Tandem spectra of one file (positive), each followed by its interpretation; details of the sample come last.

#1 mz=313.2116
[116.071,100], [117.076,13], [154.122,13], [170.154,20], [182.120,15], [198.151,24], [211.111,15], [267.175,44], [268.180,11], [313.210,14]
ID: Likely formula C16H28N2O4 ([M+H]+, ion C16H29N2O4+). Confidence 0.91. RT = 242 s.
Assigned peaks: 116.071 C5H10NO2+ | 154.122 C9H16NO+ | 170.154 C10H20NO+ | 182.120 C10H16NO2+ | 198.151 C11H20NO2+ | 313.210 precursor

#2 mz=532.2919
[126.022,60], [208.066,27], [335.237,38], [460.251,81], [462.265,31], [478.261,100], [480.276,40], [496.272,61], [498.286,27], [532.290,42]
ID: Likely formula C26H45NO8S ([M+H]+, ion C26H46NO8S+). Confidence 0.91. RT = 232 s.
Assigned peaks: 126.022 C2H8NO3S+ | 208.066 C7H14NO4S+ | 460.251 C26H38NO4S+ (loss of H8O4) | 478.261 C26H40NO5S+ (loss of 3 H2O) | 496.272 C26H42NO6S+ (loss of 2 H2O) | 532.290 precursor

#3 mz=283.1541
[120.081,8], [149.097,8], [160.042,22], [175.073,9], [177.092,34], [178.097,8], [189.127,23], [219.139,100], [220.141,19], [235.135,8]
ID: Likely formula C15H22O5 ([M+H]+, ion C15H23O5+). Confidence 0.91. RT = 193 s.
Assigned peaks: 149.097 C10H13O+ | 177.092 C11H13O2+ | 189.127 C13H17O+ (loss of C2H6O4) | 219.139 C14H19O2+ (loss of CH2O2 + H2O) | 235.135 C14H19O3+ (loss of CH4O2)

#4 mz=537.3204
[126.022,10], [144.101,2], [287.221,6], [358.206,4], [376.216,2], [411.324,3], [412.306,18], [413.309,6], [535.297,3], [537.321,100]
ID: Likely formula C25H48N2O8S ([M+H]+, ion C25H49N2O8S+). Class: Fatty Acyls. Confidence 0.90. RT = 279 s.
Chance of each structure for C25H48N2O8S [M+H]+: C[N+](C)(C)CC(CC(=O)[O-])OC(=O)CCCCCCCCCCCCCCC(=O)NCCS(=O)(=O)O (in silico): 0.19 | not listed: 0.81
Assigned peaks: 126.022 C2H8NO3S+ | 144.101 C7H14NO2+ | 287.221 C16H31O4+ | 358.206 C18H32NO4S+ | 376.216 C18H34NO5S+ | 411.324 C23H43N2O4+ | 412.306 C23H42NO5+ | 537.321 precursor

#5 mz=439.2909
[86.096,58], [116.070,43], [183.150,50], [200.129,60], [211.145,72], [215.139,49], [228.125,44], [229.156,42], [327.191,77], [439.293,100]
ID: Likely formula C22H38N4O5 ([M+H]+, ion C22H39N4O5+). Confidence 0.91. RT = 199 s.
Assigned peaks: 86.096 C5H12N+ | 116.070 C5H10NO2+ | 183.150 C10H19N2O+ | 200.129 C10H18NO3+ | 211.145 C11H19N2O2+ | 215.139 C10H19N2O3+ | 228.125 C11H18NO4+ | 229.156 C11H21N2O3+ | 327.191 C16H27N2O5+ | 439.293 precursor

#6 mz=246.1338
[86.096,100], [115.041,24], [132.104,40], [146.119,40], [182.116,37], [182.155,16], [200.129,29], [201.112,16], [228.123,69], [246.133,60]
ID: Likely formula C11H19NO5 ([M+H]+, ion C11H20NO5+). Confidence 0.94. RT = 161 s.
Chance of each structure for C11H19NO5 [M+H]+: 2-(4-carboxybutanoylamino)-3-methylpentanoic acid, CCC(C)C(NC(=O)CCCC(=O)O)C(=O)O: 0.10 | 2-(4-carboxybutanoylamino)-4-methylpentanoic acid, CC(C)CC(NC(=O)CCCC(=O)O)C(=O)O: 0.06 | not listed: 0.84
Assigned peaks: 86.096 C5H12N+ | 146.119 C7H16NO2+ | 182.116 C10H16NO2+ (loss of CH2O2 + H2O) | 200.129 C10H18NO3+ (loss of CH2O2) | 201.112 C10H17O4+ (loss of CH3NO) | 228.123 C11H18NO4+ (loss of H2O) | 246.133 precursor

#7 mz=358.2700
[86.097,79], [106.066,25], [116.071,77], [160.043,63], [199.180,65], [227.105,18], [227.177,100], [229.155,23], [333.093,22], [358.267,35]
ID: Likely formula C18H35N3O4 ([M+H]+, ion C18H36N3O4+). Confidence 0.94. RT = 186 s.
Assigned peaks: 86.097 C5H12N+ | 106.066 C7H8N+ | 116.071 C5H10NO2+ | 199.180 C11H23N2O+ | 227.177 C12H23N2O2+ | 229.155 C11H21N2O3+ | 358.267 precursor

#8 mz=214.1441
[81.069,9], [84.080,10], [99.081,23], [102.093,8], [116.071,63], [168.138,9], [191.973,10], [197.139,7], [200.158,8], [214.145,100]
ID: Likely formula C11H19NO3 ([M+H]+, ion C11H20NO3+). Class: Carboxylic acids and derivatives. Confidence 0.93. RT = 215 s.
Chance of each structure for C11H19NO3 [M+H]+: 1-hexanoylpyrrolidine-2-carboxylic acid, CCCCCC(=O)N1CCCC1C(=O)O: 0.36 | not listed: 0.64
Assigned peaks: 81.069 C6H9+ | 84.080 C5H10N+ | 99.081 C6H11O+ | 102.093 C5H12NO+ | 116.071 C5H10NO2+ (loss of C6H10O) | 168.138 C10H18NO+ (loss of CH2O2) | 214.145 precursor

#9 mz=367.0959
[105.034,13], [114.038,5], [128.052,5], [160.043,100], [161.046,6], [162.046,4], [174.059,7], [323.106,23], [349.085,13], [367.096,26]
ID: Likely formula C16H18N2O6S ([M+H]+, ion C16H19N2O6S+). Confidence 0.97. RT = 191 s.
Chance of each structure for C16H18N2O6S [M+H]+: CC1(C)SC(C(NC(=O)C(=O)c2ccccc2)C(=O)O)NC1C(=O)O (in silico): 0.15 | CC1(C)SC(C(=O)C(NC(=O)c2ccccc2)C(=O)O)NC1C(=O)O (in silico): 0.06 | not listed: 0.79
Assigned peaks: 105.034 C7H5O+ | 114.038 C5H8NS+ | 128.052 C6H10NS+ | 160.043 C6H10NO2S+ | 174.059 C7H12NO2S+ | 323.106 C15H19N2O4S+ (loss of CO2) | 349.085 C16H17N2O5S+ (loss of H2O) | 367.096 precursor

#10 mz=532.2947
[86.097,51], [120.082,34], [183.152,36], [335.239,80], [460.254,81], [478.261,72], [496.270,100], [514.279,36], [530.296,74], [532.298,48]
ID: Likely formula C26H45NO8S ([M+H]+, ion C26H46NO8S+). Confidence 0.92. RT = 199 s.
Assigned peaks: 86.097 C5H12N+ | 120.082 C8H10N+ | 460.254 C26H38NO4S+ (loss of H8O4) | 478.261 C26H40NO5S+ (loss of 3 H2O) | 496.270 C26H42NO6S+ (loss of 2 H2O) | 514.279 C26H44NO7S+ (loss of H2O) | 532.298 precursor

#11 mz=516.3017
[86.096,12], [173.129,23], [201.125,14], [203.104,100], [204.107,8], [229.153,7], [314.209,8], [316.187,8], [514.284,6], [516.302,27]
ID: Likely formula C23H41N5O8 ([M+H]+, ion C23H42N5O8+). Confidence 0.96. RT = 168 s.
Assigned peaks: 86.096 C5H12N+ | 173.129 C8H17N2O2+ | 201.125 C9H17N2O3+ | 203.104 C8H15N2O4+ | 316.187 C14H26N3O5+ | 516.302 precursor

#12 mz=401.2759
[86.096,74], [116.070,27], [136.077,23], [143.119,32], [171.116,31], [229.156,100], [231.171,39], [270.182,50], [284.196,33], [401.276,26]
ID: Likely formula C19H36N4O5 ([M+H]+, ion C19H37N4O5+). Confidence 0.93. RT = 180 s.
Assigned peaks: 86.096 C5H12N+ | 116.070 C5H10NO2+ | 136.077 C8H10NO+ | 143.119 C7H15N2O+ | 171.116 C13H15+ | 229.156 C11H21N2O3+ | 231.171 C11H23N2O3+ | 270.182 C13H24N3O3+ | 284.196 C14H26N3O3+ | 401.276 precursor

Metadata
Sample origin: Mus musculus
MS platform: maXis
Study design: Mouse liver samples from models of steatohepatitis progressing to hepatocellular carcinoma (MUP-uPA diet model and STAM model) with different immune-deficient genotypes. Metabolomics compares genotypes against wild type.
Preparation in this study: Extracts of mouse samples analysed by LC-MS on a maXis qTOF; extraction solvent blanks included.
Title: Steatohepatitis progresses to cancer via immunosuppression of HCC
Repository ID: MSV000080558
